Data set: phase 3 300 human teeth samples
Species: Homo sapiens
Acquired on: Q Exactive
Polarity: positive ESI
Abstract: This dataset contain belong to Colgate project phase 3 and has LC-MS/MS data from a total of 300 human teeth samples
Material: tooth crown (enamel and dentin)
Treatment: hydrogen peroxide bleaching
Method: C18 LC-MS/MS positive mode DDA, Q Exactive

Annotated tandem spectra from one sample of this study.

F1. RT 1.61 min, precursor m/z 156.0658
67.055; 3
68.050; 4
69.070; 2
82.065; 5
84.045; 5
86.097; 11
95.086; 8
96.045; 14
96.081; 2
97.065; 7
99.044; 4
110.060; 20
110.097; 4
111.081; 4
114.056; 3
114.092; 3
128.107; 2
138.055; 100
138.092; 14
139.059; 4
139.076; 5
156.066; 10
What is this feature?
C7H10NO3+; most likely C7H9NO3 as [M+H]+. No structure assigned.
Peaks: 82.065 = C5H8N+ (C2H2O3 lost) | 84.045 = C4H6NO+ (C3H4O2 lost) | 96.045 = C5H6NO+ (C2H4O2 lost) | 97.065 = C6H9O+ (CHNO2 lost) | 99.044 = C5H7O2+ (C2H3NO lost) | 110.060 = C6H8NO+ (CH2O2 lost) | 138.055 = C7H8NO2+ (H2O lost) | 156.066 = C7H10NO3+ (precursor)
Possible structures for C7H9NO3 [M+H]+ (probability): 3-(5-oxo-1,2-dihydropyrrol-4-yl)propanoic acid, O=C(O)CCC1=CCNC1=O, p=0.21 | 3-(5-methyl-1,3-oxazol-4-yl)propanoic acid, Cc1ocnc1CCC(=O)O, p=0.05 | not listed, p=0.74

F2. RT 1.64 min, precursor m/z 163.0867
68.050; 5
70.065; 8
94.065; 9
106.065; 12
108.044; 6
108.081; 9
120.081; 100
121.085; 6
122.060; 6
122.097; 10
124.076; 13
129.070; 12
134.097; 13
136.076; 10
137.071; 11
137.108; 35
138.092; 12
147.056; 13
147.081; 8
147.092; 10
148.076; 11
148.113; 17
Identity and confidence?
Ion formula C9H11N2O+; adduct and structure open.
Peaks: 68.050 = C4H6N+ (C5H5NO lost) | 70.065 = C4H8N+ (C5H3NO lost) | 94.065 = C6H8N+ (C3H3NO lost) | 106.065 = C7H8N+ (C2H3NO lost) | 108.044 = C6H6NO+ (C3H5N lost) | 108.081 = C7H10N+ (C2HNO lost) | 120.081 = C8H10N+ (HNCO lost) | 122.060 = C7H8NO+ (C2H3N lost) | 124.076 = C7H10NO+ (C2HN lost) | 136.076 = C8H10NO+ (HCN lost) | 137.071 = C7H9N2O+ (C2H2 lost) | 147.056 = C8H7N2O+ (CH4 lost)

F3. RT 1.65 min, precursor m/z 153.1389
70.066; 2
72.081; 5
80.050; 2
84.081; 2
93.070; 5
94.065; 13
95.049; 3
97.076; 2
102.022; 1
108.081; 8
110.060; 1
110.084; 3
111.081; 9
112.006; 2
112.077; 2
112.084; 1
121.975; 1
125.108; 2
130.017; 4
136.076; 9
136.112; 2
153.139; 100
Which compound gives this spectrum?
Ion formula C9H17N2+; adduct and structure open.
Peaks: 70.066 = C4H8N+ (C5H9N lost) | 72.081 = C4H10N+ (C5H7N lost) | 80.050 = C5H6N+ (C4H11N lost) | 84.081 = C5H10N+ (C4H7N lost) | 93.070 = C7H9+ (C2H8N2 lost) | 94.065 = C6H8N+ (C3H9N lost) | 97.076 = C5H9N2+ (C4H8 lost) | 108.081 = C7H10N+ (C2H7N lost) | 125.108 = C7H13N2+ (C2H4 lost) | 136.112 = C9H14N+ (NH3 lost) | 153.139 = C9H17N2+ (precursor)
